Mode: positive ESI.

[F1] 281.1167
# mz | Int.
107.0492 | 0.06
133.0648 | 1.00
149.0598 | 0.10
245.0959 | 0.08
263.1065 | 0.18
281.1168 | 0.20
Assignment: The ion is C18H17O3+. Likely class: Furanoid lignans. Retention time: 4.3 min.
Possible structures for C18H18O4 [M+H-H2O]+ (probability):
Enterolactone, O=C1OCC(Cc2cccc(O)c2)C1Cc1cccc(O)c1: 30%
none of these: 70%
Fragment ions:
107.0492 C7H7O+ (loss of C11H10O2)
133.0648 C9H9O+ (loss of C9H8O2)
149.0598 C9H9O2+ (loss of C9H8O)
245.0959 C18H13O+ (loss of 2 H2O)
263.1065 C18H15O2+ (loss of H2O)
281.1168 C18H17O3+ precursor

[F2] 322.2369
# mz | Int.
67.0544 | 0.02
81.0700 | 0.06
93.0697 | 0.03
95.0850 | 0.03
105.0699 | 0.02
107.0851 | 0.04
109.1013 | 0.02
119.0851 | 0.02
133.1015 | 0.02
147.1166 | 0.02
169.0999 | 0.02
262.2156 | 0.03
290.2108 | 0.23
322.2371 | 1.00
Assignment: The ion is C19H32NO3+. Retention time: 4.6 min.
Possible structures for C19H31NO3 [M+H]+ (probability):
13-O-methylviriditin, CCCCC(C=C(C)C=CC=CC(=O)N1CCCC1CO)OC: 14%
methyl 12-(4-hydroxyanilino)dodecanoate, COC(=O)CCCCCCCCCCCNc1ccc(O)cc1: 4%
none of these: 82%
Fragment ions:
67.0544 C5H7+
81.0700 C6H9+
93.0697 C7H9+
95.0850 C7H11+
105.0699 C8H9+
107.0851 C8H11+
109.1013 C8H13+
119.0851 C9H11+
133.1015 C10H13+ (loss of C9H19NO3)
147.1166 C11H15+ (loss of C8H17NO3)
262.2156 C17H28NO+ (loss of C2H4O2)
290.2108 C18H28NO2+ (loss of CH4O)
322.2371 C19H32NO3+ precursor

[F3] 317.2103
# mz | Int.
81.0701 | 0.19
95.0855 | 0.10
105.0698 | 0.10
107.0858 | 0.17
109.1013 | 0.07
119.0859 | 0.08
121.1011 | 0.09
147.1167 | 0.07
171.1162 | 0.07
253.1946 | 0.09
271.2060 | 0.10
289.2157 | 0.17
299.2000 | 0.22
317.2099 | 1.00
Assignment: Level 4: C20H29O3+. Retention time: 4.5 min.
Fragment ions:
81.0701 C6H9+
95.0855 C7H11+
105.0698 C8H9+
107.0858 C8H11+
109.1013 C8H13+
119.0859 C9H11+ (loss of C11H18O3)
121.1011 C9H13+ (loss of C11H16O3)
147.1167 C11H15+ (loss of C9H14O3)
171.1162 C13H15+ (loss of C7H14O3)
253.1946 C19H25+ (loss of CH2O2 + H2O)
271.2060 C19H27O+ (loss of CH2O2)
289.2157 C19H29O2+ (loss of CO)
299.2000 C20H27O2+ (loss of H2O)
317.2099 C20H29O3+ precursor

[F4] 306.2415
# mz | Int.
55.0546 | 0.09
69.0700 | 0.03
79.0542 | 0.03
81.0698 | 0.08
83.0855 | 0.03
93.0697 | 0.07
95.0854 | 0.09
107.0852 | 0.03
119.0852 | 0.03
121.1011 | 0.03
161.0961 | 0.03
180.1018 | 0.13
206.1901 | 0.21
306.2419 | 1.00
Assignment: The ion is C19H32NO2+. Retention time: 4.6 min.
Fragment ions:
55.0546 C4H7+
69.0700 C5H9+
79.0542 C6H7+
81.0698 C6H9+
83.0855 C6H11+
93.0697 C7H9+
95.0854 C7H11+
107.0852 C8H11+ (loss of C11H21NO2)
119.0852 C9H11+ (loss of C10H21NO2)
121.1011 C9H13+ (loss of C10H19NO2)
161.0961 C11H13O+ (loss of C8H19NO)
180.1018 C10H14NO2+ (loss of C9H18)
206.1901 C14H24N+ (loss of C5H8O2)
306.2419 C19H32NO2+ precursor

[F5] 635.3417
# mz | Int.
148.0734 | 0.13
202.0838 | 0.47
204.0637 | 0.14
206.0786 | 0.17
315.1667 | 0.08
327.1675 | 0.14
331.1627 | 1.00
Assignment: No annotation. Retention time: 4.4 min.

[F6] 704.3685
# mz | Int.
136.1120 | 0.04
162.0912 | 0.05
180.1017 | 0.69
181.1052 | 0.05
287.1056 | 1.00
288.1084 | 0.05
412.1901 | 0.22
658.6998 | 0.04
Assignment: Unassigned. Retention time: 4.3 min.

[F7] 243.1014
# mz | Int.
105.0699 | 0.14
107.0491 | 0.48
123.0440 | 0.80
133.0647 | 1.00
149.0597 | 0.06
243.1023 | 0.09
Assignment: C15H14O3, seen as [M+H]+. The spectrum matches Equol, c1(O)ccc(C2COc3cc(O)ccc3C2)cc1 (MSI level 2). (Isoflavonoids). Retention time: 4.2 min.
Fragment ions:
105.0699 C8H9+ (loss of C7H6O3)
107.0491 C7H7O+ hydroxybenzyl
123.0440 C7H7O2+ (loss of C8H8O)
133.0647 C9H9O+ (loss of C6H6O2)
149.0597 C9H9O2+ (piece *C1COc2cc(O)ccc2C1)
243.1023 C15H15O3+ precursor

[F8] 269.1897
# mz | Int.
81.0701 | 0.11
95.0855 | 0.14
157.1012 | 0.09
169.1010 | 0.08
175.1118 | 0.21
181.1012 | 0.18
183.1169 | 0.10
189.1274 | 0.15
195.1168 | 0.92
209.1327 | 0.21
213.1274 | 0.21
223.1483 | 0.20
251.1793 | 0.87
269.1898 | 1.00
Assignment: The ion is C19H25O+. Retention time: 4.4 min.
Fragment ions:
81.0701 C6H9+ (loss of C13H16O)
95.0855 C7H11+ (loss of C12H14O)
157.1012 C12H13+ (loss of C7H12O)
169.1010 C13H13+ (loss of C6H12O)
175.1118 C12H15O+ (loss of C7H10)
181.1012 C14H13+ (loss of C5H12O)
183.1169 C14H15+ (loss of C5H10O)
189.1274 C13H17O+ (loss of C6H8)
195.1168 C15H15+ (loss of C4H10O)
209.1327 C16H17+ (loss of C3H8O)
213.1274 C15H17O+ (loss of C4H8)
223.1483 C17H19+ (loss of C2H6O)
251.1793 C19H23+ (loss of H2O)
269.1898 C19H25O+ precursor

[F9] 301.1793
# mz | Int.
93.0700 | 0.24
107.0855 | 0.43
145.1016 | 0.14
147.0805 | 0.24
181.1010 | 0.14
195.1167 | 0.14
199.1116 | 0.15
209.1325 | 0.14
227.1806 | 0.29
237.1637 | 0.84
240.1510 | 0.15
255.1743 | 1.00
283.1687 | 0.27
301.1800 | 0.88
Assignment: Ion C19H25O3+, likely [M+H]+ of C19H24O3; structure open. Retention time: 4.4 min.
Fragment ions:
93.0700 C7H9+
107.0855 C8H11+ (loss of C11H14O3)
145.1016 C11H13+ (loss of C8H12O3)
147.0805 C10H11O+ (loss of C9H14O2)
181.1010 C14H13+ (loss of C5H12O3)
195.1167 C15H15+ (loss of C4H10O3)
199.1116 C14H15O+ (loss of C5H10O2)
209.1325 C16H17+ (loss of C3H8O3)
237.1637 C18H21+ (loss of CH2O2 + H2O)
240.1510 C17H20O+•
255.1743 C18H23O+ (loss of CH2O2)
283.1687 C19H23O2+ (loss of H2O)
301.1800 C19H25O3+ precursor

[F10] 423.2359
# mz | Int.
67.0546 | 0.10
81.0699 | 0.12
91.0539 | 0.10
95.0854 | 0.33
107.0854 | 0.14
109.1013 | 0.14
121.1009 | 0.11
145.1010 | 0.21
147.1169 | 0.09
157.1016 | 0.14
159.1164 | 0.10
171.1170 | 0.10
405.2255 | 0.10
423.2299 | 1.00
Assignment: Unassigned. Retention time: 4.4 min.

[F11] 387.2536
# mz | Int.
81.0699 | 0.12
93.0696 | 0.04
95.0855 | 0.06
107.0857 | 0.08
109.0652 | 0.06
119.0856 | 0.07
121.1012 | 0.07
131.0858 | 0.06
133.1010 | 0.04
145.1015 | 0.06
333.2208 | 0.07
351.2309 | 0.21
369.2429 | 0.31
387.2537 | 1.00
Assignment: The ion is C24H35O4+. Likely class: Steroids and steroid derivatives. Retention time: 4.5 min.
Fragment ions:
81.0699 C6H9+
93.0696 C7H9+
95.0855 C7H11+
107.0857 C8H11+
109.0652 C7H9O+
119.0856 C9H11+
121.1012 C9H13+
131.0858 C10H11+
133.1010 C10H13+
145.1015 C11H13+
333.2208 C24H29O+ (loss of 3 H2O)
351.2309 C24H31O2+ (loss of 2 H2O)
369.2429 C24H33O3+ (loss of H2O)
387.2537 C24H35O4+ precursor

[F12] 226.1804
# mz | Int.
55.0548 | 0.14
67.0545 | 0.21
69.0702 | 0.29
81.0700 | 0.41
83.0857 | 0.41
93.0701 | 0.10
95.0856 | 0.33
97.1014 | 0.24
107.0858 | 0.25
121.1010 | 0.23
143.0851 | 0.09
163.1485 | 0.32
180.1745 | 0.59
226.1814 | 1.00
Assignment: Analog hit: FA 13:1;O2 | [M+H-H2O]+ | delta -0.9840 | +HN -O. 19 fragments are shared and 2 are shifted. That gives C13H24NO2+. Reads as O replaced by NH (such as acid to amide). The scaffold is a hypothesis. Retention time: 4.3 min.
Fragment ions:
55.0548 C4H7+ (loss of C9H17NO2)
67.0545 C5H7+ (loss of C8H17NO2)
69.0702 C5H9+ (loss of C8H15NO2)
81.0700 C6H9+ (loss of C7H15NO2)
83.0857 C6H11+ (loss of C7H13NO2)
93.0701 C7H9+ (loss of C6H15NO2)
95.0856 C7H11+ (loss of C6H13NO2)
97.1014 C7H13+ (loss of C6H11NO2)
107.0858 C8H11+ (loss of C5H13NO2)
121.1010 C9H13+ (loss of C4H11NO2)
163.1485 C12H19+ (loss of CH5NO2)
180.1745 C12H22N+ (loss of CH2O2)
226.1814 C13H24NO2+ precursor

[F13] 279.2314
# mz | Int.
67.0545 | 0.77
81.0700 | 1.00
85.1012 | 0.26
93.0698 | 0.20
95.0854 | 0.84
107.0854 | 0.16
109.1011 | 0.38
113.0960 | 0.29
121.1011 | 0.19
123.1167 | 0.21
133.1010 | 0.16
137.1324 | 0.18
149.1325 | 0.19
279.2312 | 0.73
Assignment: The ion is C18H31O2+. Likely class: Fatty Acyls. Retention time: 4.6 min.
Fragment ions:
67.0545 C5H7+
81.0700 C6H9+ (loss of C12H22O2)
85.1012 C6H13+ (loss of C12H18O2)
93.0698 C7H9+ (loss of C11H22O2)
95.0854 C7H11+ (loss of C11H20O2)
107.0854 C8H11+ (loss of C10H20O2)
109.1011 C8H13+ (loss of C10H18O2)
113.0960 C7H13O+ (loss of C11H18O)
121.1011 C9H13+ (loss of C9H18O2)
123.1167 C9H15+ (loss of C9H16O2)
133.1010 C10H13+ (loss of C8H18O2)
137.1324 C10H17+ (loss of C8H14O2)
149.1325 C11H17+ (loss of C7H14O2)
279.2312 C18H31O2+ precursor

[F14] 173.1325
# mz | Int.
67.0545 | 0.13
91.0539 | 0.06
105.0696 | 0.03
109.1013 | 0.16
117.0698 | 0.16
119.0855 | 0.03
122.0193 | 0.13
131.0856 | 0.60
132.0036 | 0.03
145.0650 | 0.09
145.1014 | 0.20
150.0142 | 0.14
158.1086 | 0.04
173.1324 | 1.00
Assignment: The ion is C13H17+. Retention time: 4.5 min.
Fragment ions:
67.0545 C5H7+ (loss of C8H10)
91.0539 C7H7+ (loss of C6H10)
105.0696 C8H9+ (loss of C5H8)
109.1013 C8H13+ (loss of C5H4)
117.0698 C9H9+ (loss of C4H8)
119.0855 C9H11+ (loss of C4H6)
131.0856 C10H11+ (loss of C3H6)
145.1014 C11H13+ (loss of C2H4)
173.1324 C13H17+ precursor

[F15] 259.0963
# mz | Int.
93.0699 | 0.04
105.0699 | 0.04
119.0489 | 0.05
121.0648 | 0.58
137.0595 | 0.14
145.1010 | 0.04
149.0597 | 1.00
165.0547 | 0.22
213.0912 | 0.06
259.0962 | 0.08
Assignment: The ion is C15H15O4+. Likely class: Stilbenes. Retention time: 4.4 min.
Fragment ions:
93.0699 C7H9+ (loss of C8H6O4)
105.0699 C8H9+ (loss of C7H6O4)
119.0489 C8H7O+ (loss of C7H8O3)
121.0648 C8H9O+ (loss of C7H6O3)
137.0595 C8H9O2+ (loss of C7H6O2)
145.1010 C11H13+ (loss of C4H2O4)
149.0597 C9H9O2+ (loss of C6H6O2)
165.0547 C9H9O3+ (loss of C6H6O)
213.0912 C14H13O2+ (loss of CH2O2)
259.0962 C15H15O4+ precursor

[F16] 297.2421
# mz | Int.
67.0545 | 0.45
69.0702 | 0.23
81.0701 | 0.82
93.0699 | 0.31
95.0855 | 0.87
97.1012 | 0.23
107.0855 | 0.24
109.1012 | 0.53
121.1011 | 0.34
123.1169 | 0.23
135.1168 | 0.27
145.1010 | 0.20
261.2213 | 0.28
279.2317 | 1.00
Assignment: The ion is C18H33O3+. Retention time: 4.4 min.
Fragment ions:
67.0545 C5H7+
69.0702 C5H9+
81.0701 C6H9+
93.0699 C7H9+
95.0855 C7H11+
97.1012 C7H13+
107.0855 C8H11+ (loss of C10H22O3)
109.1012 C8H13+ (loss of C10H20O3)
121.1011 C9H13+ (loss of C9H20O3)
123.1169 C9H15+ (loss of C9H18O3)
135.1168 C10H15+ (loss of C8H18O3)
145.1010 C11H13+ (loss of C7H20O3)
261.2213 C18H29O+ (loss of 2 H2O)
279.2317 C18H31O2+ (loss of H2O)

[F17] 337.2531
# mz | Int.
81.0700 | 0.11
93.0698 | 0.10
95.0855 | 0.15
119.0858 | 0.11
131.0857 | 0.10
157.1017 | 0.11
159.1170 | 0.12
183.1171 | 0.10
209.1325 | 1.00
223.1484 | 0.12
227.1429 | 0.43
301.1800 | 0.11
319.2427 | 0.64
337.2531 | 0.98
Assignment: The ion is C24H33O+. Retention time: 4.3 min.
Fragment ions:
81.0700 C6H9+
93.0698 C7H9+
95.0855 C7H11+
119.0858 C9H11+
131.0857 C10H11+
157.1017 C12H13+ (loss of C12H20O)
159.1170 C12H15+ (loss of C12H18O)
183.1171 C14H15+ (loss of C10H18O)
209.1325 C16H17+ (loss of C8H16O)
223.1484 C17H19+ (loss of C7H14O)
227.1429 C16H19O+ (loss of C8H14)
319.2427 C24H31+ (loss of H2O)
337.2531 C24H33O+ precursor

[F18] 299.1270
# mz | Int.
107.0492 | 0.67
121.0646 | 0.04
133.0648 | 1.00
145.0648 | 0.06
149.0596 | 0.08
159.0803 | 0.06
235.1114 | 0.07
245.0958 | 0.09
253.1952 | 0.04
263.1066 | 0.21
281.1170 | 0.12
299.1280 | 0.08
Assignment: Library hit: Enterolactone; C18H18O4; [M+H]+; O=C1OCC(Cc2cccc(O)c2)C1Cc1cccc(O)c1. Compound class: Lignans, neolignans and related compounds / Furanoid lignans. Retention time: 4.3 min.
Fragment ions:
107.0492 C7H7O+ (piece *Cc1cccc(O)c1)
121.0646 C8H9O+ (loss of C10H10O3)
133.0648 C9H9O+ (loss of C9H10O3)
145.0648 C10H9O+ (loss of C8H10O3)
149.0596 C9H9O2+ (loss of C9H10O2)
159.0803 C11H11O+ (loss of C7H8O3)
235.1114 C17H15O+ (loss of CH2O2 + H2O)
245.0958 C18H13O+ (loss of 3 H2O)
263.1066 C18H15O2+ (loss of 2 H2O)
281.1170 C18H17O3+ (loss of H2O)
299.1280 C18H19O4+ precursor

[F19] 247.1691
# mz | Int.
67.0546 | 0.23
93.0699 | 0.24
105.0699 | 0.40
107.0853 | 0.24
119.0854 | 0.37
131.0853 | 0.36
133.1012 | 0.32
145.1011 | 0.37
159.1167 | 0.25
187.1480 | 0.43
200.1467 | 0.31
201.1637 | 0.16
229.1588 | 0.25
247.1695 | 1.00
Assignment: The ion is C16H23O2+. Retention time: 4.2 min.
Fragment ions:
67.0546 C5H7+ (loss of C11H16O2)
93.0699 C7H9+ (loss of C9H14O2)
105.0699 C8H9+ (loss of C8H14O2)
107.0853 C8H11+ (loss of C8H12O2)
119.0854 C9H11+ (loss of C7H12O2)
131.0853 C10H11+ (loss of C6H12O2)
133.1012 C10H13+ (loss of C6H10O2)
145.1011 C11H13+ (loss of C5H10O2)
159.1167 C12H15+ (loss of C4H8O2)
187.1480 C14H19+ (loss of C2H4O2)
201.1637 C15H21+ (loss of CH2O2)
229.1588 C16H21O+ (loss of H2O)
247.1695 C16H23O2+ precursor

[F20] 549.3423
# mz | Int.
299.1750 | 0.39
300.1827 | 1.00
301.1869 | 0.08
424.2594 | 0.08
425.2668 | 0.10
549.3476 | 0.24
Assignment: Unknown. Retention time: 4.3 min.

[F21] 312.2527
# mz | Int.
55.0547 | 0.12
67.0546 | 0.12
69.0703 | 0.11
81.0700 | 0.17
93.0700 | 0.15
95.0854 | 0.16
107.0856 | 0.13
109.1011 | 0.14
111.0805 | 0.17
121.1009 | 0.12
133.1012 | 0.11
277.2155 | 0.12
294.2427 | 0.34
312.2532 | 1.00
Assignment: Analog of FA 18:3;O; mass difference +17.0265, +H3N. (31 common, 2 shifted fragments) Ion formula C18H34NO3+. The link is tentative. Retention time: 4.4 min.
Fragment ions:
55.0547 C4H7+
67.0546 C5H7+
69.0703 C5H9+
81.0700 C6H9+
93.0700 C7H9+
95.0854 C7H11+
107.0856 C8H11+
109.1011 C8H13+
121.1009 C9H13+ (loss of C9H21NO3)
133.1012 C10H13+ (loss of C8H21NO3)
277.2155 C18H29O2+ (loss of H2O + NH3)
294.2427 C18H32NO2+ (loss of H2O)
312.2532 C18H34NO3+ precursor

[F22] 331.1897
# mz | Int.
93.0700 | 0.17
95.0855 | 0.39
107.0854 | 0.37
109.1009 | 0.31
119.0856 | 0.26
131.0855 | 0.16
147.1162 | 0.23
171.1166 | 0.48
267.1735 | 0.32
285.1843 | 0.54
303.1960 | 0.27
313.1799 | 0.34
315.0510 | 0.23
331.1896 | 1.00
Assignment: The ion is C20H27O4+. Retention time: 4.3 min.
Fragment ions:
93.0700 C7H9+
95.0855 C7H11+
107.0854 C8H11+
109.1009 C8H13+
119.0856 C9H11+
131.0855 C10H11+
147.1162 C11H15+ (loss of C9H12O4)
171.1166 C13H15+ (loss of C7H12O4)
267.1735 C19H23O+ (loss of CH2O2 + H2O)
285.1843 C19H25O2+ (loss of CH2O2)
303.1960 C19H27O3+ (loss of CO)
313.1799 C20H25O3+ (loss of H2O)
331.1896 C20H27O4+ precursor

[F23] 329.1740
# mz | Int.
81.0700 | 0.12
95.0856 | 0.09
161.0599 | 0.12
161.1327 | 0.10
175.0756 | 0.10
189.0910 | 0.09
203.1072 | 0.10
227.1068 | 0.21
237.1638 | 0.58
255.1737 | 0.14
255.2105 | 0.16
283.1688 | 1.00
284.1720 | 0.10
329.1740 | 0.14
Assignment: The ion is C20H25O4+. Retention time: 4.6 min.
Fragment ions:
81.0700 C6H9+
95.0856 C7H11+
161.0599 C10H9O2+ (loss of C10H16O2)
161.1327 C12H17+ (loss of C8H8O4)
175.0756 C11H11O2+ (loss of C9H14O2)
189.0910 C12H13O2+ (loss of C8H12O2)
203.1072 C13H15O2+ (loss of C7H10O2)
227.1068 C15H15O2+ (loss of C5H10O2)
237.1638 C18H21+ (loss of C2H4O4)
255.1737 C18H23O+ (loss of C2H2O3)
283.1688 C19H23O2+ (loss of CH2O2)
329.1740 C20H25O4+ precursor

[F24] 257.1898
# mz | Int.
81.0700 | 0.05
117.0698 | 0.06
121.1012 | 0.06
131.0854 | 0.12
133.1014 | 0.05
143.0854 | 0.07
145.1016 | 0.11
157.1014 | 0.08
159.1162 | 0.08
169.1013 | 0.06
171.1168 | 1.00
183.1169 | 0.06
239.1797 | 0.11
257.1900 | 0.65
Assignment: The ion is C18H25O+. Retention time: 4.3 min.
Fragment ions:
81.0700 C6H9+ (loss of C12H16O)
117.0698 C9H9+ (loss of C9H16O)
121.1012 C9H13+ (loss of C9H12O)
131.0854 C10H11+ (loss of C8H14O)
133.1014 C10H13+ (loss of C8H12O)
143.0854 C11H11+ (loss of C7H14O)
145.1016 C11H13+ (loss of C7H12O)
157.1014 C12H13+ (loss of C6H12O)
159.1162 C12H15+ (loss of C6H10O)
169.1013 C13H13+ (loss of C5H12O)
171.1168 C13H15+ (loss of C5H10O)
183.1169 C14H15+ (loss of C4H10O)
239.1797 C18H23+ (loss of H2O)
257.1900 C18H25O+ precursor

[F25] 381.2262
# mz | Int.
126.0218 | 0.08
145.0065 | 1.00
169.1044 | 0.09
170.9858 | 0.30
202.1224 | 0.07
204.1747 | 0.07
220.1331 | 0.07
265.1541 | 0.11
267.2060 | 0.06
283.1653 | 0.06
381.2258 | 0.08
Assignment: Unknown. Retention time: 4.2 min.

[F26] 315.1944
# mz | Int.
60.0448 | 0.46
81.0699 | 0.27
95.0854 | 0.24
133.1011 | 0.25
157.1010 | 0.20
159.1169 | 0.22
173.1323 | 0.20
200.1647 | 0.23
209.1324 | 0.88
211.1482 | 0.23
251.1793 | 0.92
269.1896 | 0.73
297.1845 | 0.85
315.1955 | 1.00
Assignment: The ion is C20H27O3+. Retention time: 4.6 min.
Possible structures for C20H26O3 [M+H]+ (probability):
CC(C)c1ccc2c(c1)C(=O)CC1C(C)(C(=O)O)CCCC21C: 11%
none of these: 89%
Fragment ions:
81.0699 C6H9+
95.0854 C7H11+
133.1011 C10H13+ (loss of C10H14O3)
157.1010 C12H13+ (loss of C8H14O3)
159.1169 C12H15+ (loss of C8H12O3)
173.1323 C13H17+ (loss of C7H10O3)
209.1324 C16H17+ (loss of C4H10O3)
211.1482 C16H19+ (loss of C4H8O3)
251.1793 C19H23+ (loss of CH2O2 + H2O)
269.1896 C19H25O+ (loss of CH2O2)
297.1845 C20H25O2+ (loss of H2O)
315.1955 C20H27O3+ precursor

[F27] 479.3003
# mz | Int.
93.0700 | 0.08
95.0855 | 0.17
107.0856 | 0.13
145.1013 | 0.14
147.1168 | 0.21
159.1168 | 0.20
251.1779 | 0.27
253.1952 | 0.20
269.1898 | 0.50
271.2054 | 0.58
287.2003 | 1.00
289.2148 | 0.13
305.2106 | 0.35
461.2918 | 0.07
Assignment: The ion is C27H43O7+. Retention time: 4.4 min.
Fragment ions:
93.0700 C7H9+
95.0855 C7H11+
107.0856 C8H11+
145.1013 C11H13+
147.1168 C11H15+
159.1168 C12H15+
253.1952 C19H25+
269.1898 C19H25O+
271.2054 C19H27O+
287.2003 C19H27O2+ (loss of C8H16O5)
289.2148 C19H29O2+ (loss of C8H14O5)
305.2106 C19H29O3+ (loss of C8H14O4)

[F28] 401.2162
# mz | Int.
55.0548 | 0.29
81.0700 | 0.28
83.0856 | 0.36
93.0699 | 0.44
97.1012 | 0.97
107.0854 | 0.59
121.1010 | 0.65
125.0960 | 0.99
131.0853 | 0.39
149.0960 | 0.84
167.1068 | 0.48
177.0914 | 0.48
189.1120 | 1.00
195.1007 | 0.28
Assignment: Ion C20H33O8+, likely [M+H]+ of C20H32O8; structure open. Retention time: 4.3 min.
Fragment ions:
55.0548 C4H7+
81.0700 C6H9+
83.0856 C6H11+
93.0699 C7H9+
97.1012 C7H13+
107.0854 C8H11+
121.1010 C9H13+
125.0960 C8H13O+
131.0853 C10H11+
149.0960 C10H13O+
167.1068 C10H15O2+
177.0914 C11H13O2+
189.1120 C9H17O4+
195.1007 C11H15O3+

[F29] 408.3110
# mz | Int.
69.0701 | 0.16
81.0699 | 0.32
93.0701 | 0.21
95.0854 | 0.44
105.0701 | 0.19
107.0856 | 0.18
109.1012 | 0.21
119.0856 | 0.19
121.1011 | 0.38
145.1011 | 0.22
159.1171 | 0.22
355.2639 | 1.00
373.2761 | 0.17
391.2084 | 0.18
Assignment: Ion C24H42NO4+, likely [M+NH4]+ of C24H38O4; structure open. Likely class: Steroids and steroid derivatives. Retention time: 4.3 min.
Possible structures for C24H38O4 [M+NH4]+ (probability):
Apocholic acid, CC(CCC(=O)O)C1CCC2=C3CCC4CC(O)CCC4(C)C3CC(O)C21C: 46%
3beta,6beta-Dihydroxychol-4-en-24-oic Acid, CC(CCC(=O)O)C1CCC2C3CC(O)C4=CC(O)CCC4(C)C3CCC12C: 6%
none of these: 48%
Fragment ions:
69.0701 C5H9+
81.0699 C6H9+
93.0701 C7H9+
95.0854 C7H11+
105.0701 C8H9+
107.0856 C8H11+
109.1012 C8H13+
119.0856 C9H11+
121.1011 C9H13+
145.1011 C11H13+
159.1171 C12H15+
355.2639 C24H35O2+ (loss of 2 H2O + NH3)

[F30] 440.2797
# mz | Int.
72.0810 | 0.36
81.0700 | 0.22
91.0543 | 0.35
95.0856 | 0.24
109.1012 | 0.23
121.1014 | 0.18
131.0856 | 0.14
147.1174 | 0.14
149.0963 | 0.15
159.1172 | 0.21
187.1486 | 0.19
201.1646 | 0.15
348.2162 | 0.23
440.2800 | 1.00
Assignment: The ion is C27H38NO4+. Retention time: 4.5 min.
Fragment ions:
72.0810 C4H10N+
81.0700 C6H9+
91.0543 C7H7+
95.0856 C7H11+
109.1012 C8H13+
121.1014 C9H13+
131.0856 C10H11+
147.1174 C11H15+
149.0963 C10H13O+
159.1172 C12H15+
187.1486 C14H19+
201.1646 C15H21+
348.2162 C20H30NO4+ (loss of C7H8)
440.2800 C27H38NO4+ precursor

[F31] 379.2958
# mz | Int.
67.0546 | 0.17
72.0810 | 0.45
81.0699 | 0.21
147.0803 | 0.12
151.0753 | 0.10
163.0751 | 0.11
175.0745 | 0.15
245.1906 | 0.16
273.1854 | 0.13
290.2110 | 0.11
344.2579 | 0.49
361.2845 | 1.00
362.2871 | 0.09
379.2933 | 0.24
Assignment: Ion C22H39N2O3+, likely [M+H]+ of C22H38N2O3; structure open. Retention time: 4.6 min.
Fragment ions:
67.0546 C5H7+
72.0810 C4H10N+
81.0699 C6H9+
147.0803 C10H11O+
151.0753 C9H11O2+
163.0751 C10H11O2+
175.0745 C11H11O2+
245.1906 C17H25O+ (loss of C5H14N2O2)
290.2110 C18H28NO2+ (loss of C4H11NO)
344.2579 C22H34NO2+ (loss of H2O + NH3)
361.2845 C22H37N2O2+ (loss of H2O)
379.2933 C22H39N2O3+ precursor

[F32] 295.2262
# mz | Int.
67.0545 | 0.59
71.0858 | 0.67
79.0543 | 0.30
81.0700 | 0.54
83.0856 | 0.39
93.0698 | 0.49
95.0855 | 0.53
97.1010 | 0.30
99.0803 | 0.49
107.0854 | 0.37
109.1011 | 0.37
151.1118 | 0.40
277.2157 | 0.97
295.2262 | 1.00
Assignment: The ion is C18H31O3+. Retention time: 4.3 min.
Fragment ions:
67.0545 C5H7+
71.0858 C5H11+
79.0543 C6H7+
81.0700 C6H9+
83.0856 C6H11+
93.0698 C7H9+
95.0855 C7H11+
97.1010 C7H13+ (loss of C11H18O3)
99.0803 C6H11O+ (loss of C12H20O2)
107.0854 C8H11+ (loss of C10H20O3)
109.1011 C8H13+ (loss of C10H18O3)
151.1118 C10H15O+ (loss of C8H16O2)
277.2157 C18H29O2+ (loss of H2O)
295.2262 C18H31O3+ precursor

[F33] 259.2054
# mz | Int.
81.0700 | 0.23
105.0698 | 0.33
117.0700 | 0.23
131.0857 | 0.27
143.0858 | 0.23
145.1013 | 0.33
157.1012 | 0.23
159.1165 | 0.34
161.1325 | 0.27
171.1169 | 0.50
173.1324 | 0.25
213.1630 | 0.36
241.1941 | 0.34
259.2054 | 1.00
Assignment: The ion is C18H27O+. Likely class: Fatty Acyls. Retention time: 4.2 min.
Fragment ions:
81.0700 C6H9+ (loss of C12H18O)
105.0698 C8H9+ (loss of C10H18O)
117.0700 C9H9+ (loss of C9H18O)
131.0857 C10H11+ (loss of C8H16O)
143.0858 C11H11+ (loss of C7H16O)
145.1013 C11H13+ (loss of C7H14O)
157.1012 C12H13+ (loss of C6H14O)
159.1165 C12H15+ (loss of C6H12O)
161.1325 C12H17+ (loss of C6H10O)
171.1169 C13H15+ (loss of C5H12O)
173.1324 C13H17+ (loss of C5H10O)
213.1630 C16H21+ (loss of C2H6O)
241.1941 C18H25+ (loss of H2O)
259.2054 C18H27O+ precursor

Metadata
Species: Mus musculus
Instrument: Q Exactive
Sample metadata: sleep: ad libitum; strain: C57BL/6N; extract: methanol-water (1:1); treatment: BBS (control); latitude and longitude as deposited: 42.06 N, 87.67 W; time: surgery; method: C18 reverse phase, positive mode, Q Exactive; material: stool
Data set: ONR Primary - Stool
Keywords: sleep, GNPS, ONR, Stool, Metabolomics
MassIVE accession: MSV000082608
